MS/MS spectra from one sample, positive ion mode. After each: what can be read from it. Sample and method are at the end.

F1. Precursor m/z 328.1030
152.071  100.0 <C8H10NO2+>
310.129  21.4
120.081  13.9
292.118  10.9
153.074  10.7
166.087  10.3
264.123  9.2
132.081  8.9
110.060  6.4 <C6H8NO+>
141.019  5.8 <C6H5O4+>
-> C14H17NO8, [M+H]+: Acetaminophen glucuronide or an isomer (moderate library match). CC(=O)Nc1ccc(OC2OC(C(=O)O)C(O)C(O)C2O)cc1. (Organooxygen compounds). RT 29 s.

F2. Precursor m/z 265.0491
168.066  100.0 <C8H10NO3+>
248.022  60.1 <C8H10NO6S+>
126.055  23.9 <C6H8NO2+>
98.975  16.8 <H3O4S+>
158.997  15.2 <C2H7O6S+>
176.016  11.6
144.981  10.6 <CH5O6S+>
108.045  10.5 <C6H6NO+>
80.948  9.5
169.069  9.1
-> Ion C8H13N2O6S+, likely [M+NH4]+ of C8H9NO6S; structure open. Likely class: Organic sulfuric acids and derivatives. Estimated probability 0.96. RT 36 s.

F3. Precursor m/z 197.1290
152.071  100.0 <C8H10NO2+>
121.029  15.3
110.060  10.4 <C6H8NO+>
122.032  9.0
153.074  5.9
85.029  5.7 <C4H5O2+>
158.003  5.7
125.003  5.4
153.139  4.6 <C9H17N2+>
133.951  4.0
-> Composition C10H17N2O2+; not identified further. Estimated probability 0.97. RT 45 s.
Structure candidates for C10H13NO2 [M+NH4]+, most likely first: phenacetin, CCOc1ccc(NC(C)=O)cc1: 0.20 | not listed: 0.80

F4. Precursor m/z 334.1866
316.176  100.0 <C15H26NO6+>
334.186  58.1 <C15H28NO7+ precursor>
166.123  44.4 <C10H16NO+>
262.144  23.8 <C15H20NO3+>
317.179  20.0
298.165  14.4 <C15H24NO5+>
154.123  12.4 <C9H16NO+>
280.155  9.0 <C15H22NO4+>
196.134  6.9 <C11H18NO2+>
250.144  6.6 <C14H20NO3+>
-> Ion C15H28NO7+, likely [M+H]+ of C15H27NO7; structure open. Estimated probability 0.92. RT 69 s.

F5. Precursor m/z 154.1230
154.123  100.0 <C9H16NO+ precursor>
137.097  54.4 <C9H13O+>
119.086  16.2 <C9H11+>
55.018  15.6 <C3H3O+>
113.964  10.4
95.086  9.4 <C7H11+>
109.101  8.3 <C8H13+>
91.054  5.3 <C7H7+>
67.055  5.1 <C5H7+>
138.100  5.0
-> Composition C9H16NO+; not identified further. Estimated probability 1.00. RT 70 s.

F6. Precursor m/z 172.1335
154.123  100.0 <C9H16NO+>
172.133  56.4 <C9H18NO2+ precursor>
137.096  36.3 <C9H13O+>
155.126  10.4
119.086  7.5 <C9H11+>
95.086  6.1 <C7H11+>
155.107  5.3 <C9H15O2+>
55.018  4.6 <C3H3O+>
138.100  3.7
109.101  3.0 <C8H13+>
-> Putatively gabapentin (C9H17NO2, [M+H]+): O=C(O)CC1(CN)CCCCC1. (Organic acids and derivatives > Carboxylic acids and derivatives). RT 71 s.

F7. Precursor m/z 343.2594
172.133  100.0 <C9H18NO2+>
154.123  23.5 <C9H16NO+>
173.137  12.0
137.097  2.9
155.127  2.9
91.891  2.8
252.860  2.1
-> Composition C18H35N2O4+; not identified further. Likely class: Carboxylic acids and derivatives. Estimated probability 1.00. RT 72 s.

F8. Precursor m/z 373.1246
180.066  100.0 <C9H10NO3+>
121.029  17.7 <C7H5O2+>
181.069  11.0
94.065  7.7 <C6H8N+>
122.032  6.2
90.977  6.1
162.055  5.3 <C9H8NO2+>
175.035  3.8
85.029  3.5
136.076  2.7
-> Ion C15H21N2O9+, likely [M+NH4]+ of C15H17NO9; structure open. Likely class: Organooxygen compounds. Estimated probability 0.97. RT 77 s.
Structure candidates for C15H17NO9 [M+NH4]+, most likely first: CC(=O)Nc1ccc(C(=O)OC2OC(C(=O)O)C(O)C(O)C2O)cc1 (in silico): 0.20 | not listed: 0.80

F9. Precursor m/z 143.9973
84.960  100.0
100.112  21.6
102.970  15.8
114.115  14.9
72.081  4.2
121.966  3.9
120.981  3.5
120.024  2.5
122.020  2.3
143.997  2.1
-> Unknown. RT 113 s.

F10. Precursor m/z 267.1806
89.060  100.0 <C4H9O2+>
59.050  39.8 <C3H7O+>
133.086  23.1 <C6H13O3+>
91.891  13.6
103.076  8.2 <C5H11O2+>
115.033  7.4
147.102  7.0 <C7H15O3+>
139.905  7.0
103.925  6.7
93.916  6.6
-> Ion C12H27O6+, likely [M+H]+ of C12H26O6; structure open. Likely class: Organooxygen compounds. Estimated probability 0.97. RT 142 s.
Structure candidates for C12H26O6 [M+H]+, most likely first: CC(O)COCCOCCOCCOCC(C)O: 0.08 | CC(CO)OCCOCCOCCOC(C)CO: 0.05 | OCCCOCCOCCOCCOCCCO: 0.05 | CC(CO)OCC(C)OCCOCCOCCO (in silico): 0.04 | CC(O)COC(C)COCCOCCOCCO (in silico): 0.03 | not listed: 0.75

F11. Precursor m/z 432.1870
203.107  100.0 <C13H15O2+>
89.060  47.6 <C4H9O2+>
175.112  26.5 <C12H15O+>
157.102  25.2 <C12H13+>
133.086  16.4 <C6H13O3+>
204.110  14.8
145.102  9.1 <C11H13+>
141.019  9.0 <C6H5O4+>
312.038  7.9
175.105  7.8
-> Ion C19H30NO10+, likely [M+NH4]+ of C19H26O10; structure open. Estimated probability 0.94. RT 154 s.

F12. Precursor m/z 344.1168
126.022  100.0 <C2H8NO3S+>
191.107  89.4 <C12H15O2+>
145.102  18.8 <C11H13+>
173.097  18.6 <C12H13O+>
201.092  16.1 <C13H13O2+>
192.110  10.6
326.106  7.1 <C15H20NO5S+>
117.070  5.9 <C9H9+>
108.012  3.3
89.060  3.1
-> Ion C15H22NO6S+, likely [M+H]+ of C15H21NO6S; structure open. Estimated probability 0.98. RT 168 s.

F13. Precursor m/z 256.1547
203.107  100.0 <C13H15O2+>
157.101  46.2 <C12H13+>
175.112  44.8 <C12H15O+>
256.154  17.4 <C13H22NO4+ precursor>
232.928  13.0
204.111  11.4
84.960  10.9
250.940  9.5
204.934  6.8
158.928  6.3
-> Ion C13H22NO4+, likely [M+NH4]+ of C13H18O4; structure open. Estimated probability 0.98. RT 169 s.

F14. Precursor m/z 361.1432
126.022  100.0 <C2H8NO3S+>
191.107  79.2 <C12H15O2+>
326.106  25.7 <C15H20NO5S+>
90.977  24.7
173.097  15.1 <C12H13O+>
158.964  12.8
192.111  11.9
201.092  11.2 <C13H13O2+>
145.102  9.4 <C11H13+>
327.109  6.7
-> Ion C15H25N2O6S+, likely [M+NH4]+ of C15H21NO6S; structure open. Estimated probability 0.98. RT 169 s.

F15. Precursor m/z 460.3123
89.060  100.0 <C4H9O2+>
133.086  55.6 <C6H13O3+>
147.102  14.9 <C7H15O3+>
103.076  11.8 <C5H11O2+>
177.113  11.7 <C8H17O4+>
59.050  11.4 <C3H7O+>
215.059  9.4
329.393  7.6
85.065  7.3 <C5H9O+>
147.055  7.1
-> Ion C20H46NO10+, likely [M+NH4]+ of C20H42O10; structure open. Likely class: Organooxygen compounds. Estimated probability 0.96. RT 169 s.
Structure candidates for C20H42O10 [M+NH4]+, most likely first: CC(O)COC(C)COCCOCCOCCOCCOCCOCCOCCO (in silico): 0.09 | CC(CO)OCC(C)OCCOCCOCCOCCOCCOCCOCCO (in silico): 0.06 | not listed: 0.85

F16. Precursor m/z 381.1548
159.117  100.0 <C12H15+>
119.086  18.4 <C9H11+>
160.121  11.3
91.892  9.3
141.019  9.1 <C6H5O4+>
363.143  7.9 <C19H23O7+>
199.113  6.2 <C14H15O+>
74.068  6.2
237.222  5.4
-> Composition C19H25O8+; not identified further. Estimated probability 0.99. RT 177 s.

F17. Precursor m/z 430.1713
219.102  100.0 <C13H15O3+>
191.107  51.4 <C12H15O2+>
173.096  39.6 <C12H13O+>
220.105  16.2
141.019  15.5 <C6H5O4+>
90.977  9.2
145.102  9.1 <C11H13+>
85.029  8.6 <C4H5O2+>
158.964  7.2
113.024  6.2 <C5H5O3+>
-> Ion C19H28NO10+, likely [M+NH4]+ of C19H24O10; structure open. Estimated probability 1.00. RT 179 s.
Structure candidates for C19H24O10 [M+NH4]+, most likely first: CC(Cc1ccc(C(C)C(=O)OC2OC(C(=O)O)C(O)C(O)C2O)cc1)C(=O)O: 0.14 | CC(Cc1ccc(C(C)C(=O)O)cc1)C(=O)OC1OC(C(=O)O)C(O)C(O)C1O (in silico): 0.04 | not listed: 0.82

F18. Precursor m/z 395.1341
191.107  100.0 <C12H15O2+>
192.110  19.1
145.102  12.2 <C11H13+>
141.019  9.0 <C6H5O4+>
173.097  6.7 <C12H13O+>
219.102  5.8 <C13H15O3+>
117.070  3.5
221.852  2.3
331.939  2.1
324.317  2.1
-> Composition C19H23O9+; not identified further. Estimated probability 0.92. RT 184 s.

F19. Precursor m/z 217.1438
93.070  100.0 <C7H9+>
121.101  81.0 <C9H13+>
80.948  65.1
111.081  43.4 <C7H11O+>
157.086  38.6 <C8H13O3+>
125.060  34.1
82.945  22.3
97.065  19.9 <C6H9O+>
167.107  19.6 <C10H15O2+>
149.097  19.0 <C10H13O+>
-> Ion C11H21O4+, likely [M+H]+ of C11H20O4; structure open. Estimated probability 0.98. RT 187 s.
Structure candidates for C11H20O4 [M+H]+, most likely first: COC(=O)C(C)C1CCC(CC(C)O)O1: 0.29 | COC(=O)C(C)C1CCC(C(C)CO)O1: 0.05 | methyl 2-(4-hydroxy-2,6-dimethyloxan-4-yl)propanoate, COC(=O)C(C)C1(O)CC(C)OC(C)C1: 0.05 | methyl 4-hydroxy-2-methyl-4-(5-methyloxolan-2-yl)butanoate, COC(=O)C(C)CC(O)C1CCC(C)O1: 0.03 | COC(=O)C(C)C1CCC(C)C(CO)O1: 0.03 | not listed: 0.55

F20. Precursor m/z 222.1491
58.066  100.0 <C3H8N+>
119.049  94.2 <C8H7O+>
178.123  83.3 <C11H16NO+>
165.055  49.0
93.070  46.4 <C7H9+>
91.054  30.7 <C7H7+>
135.044  27.5 <C8H7O2+>
113.964  23.8
121.065  22.4 <C8H9O+>
163.039  22.1
-> Composition C13H20NO2+; not identified further. Estimated probability 0.97. RT 203 s.

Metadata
Source: Homo sapiens
Mass spectrometer: Q Exactive
Material: serum
Data set: U19 T1000 Serum Untargeted Metabolomics
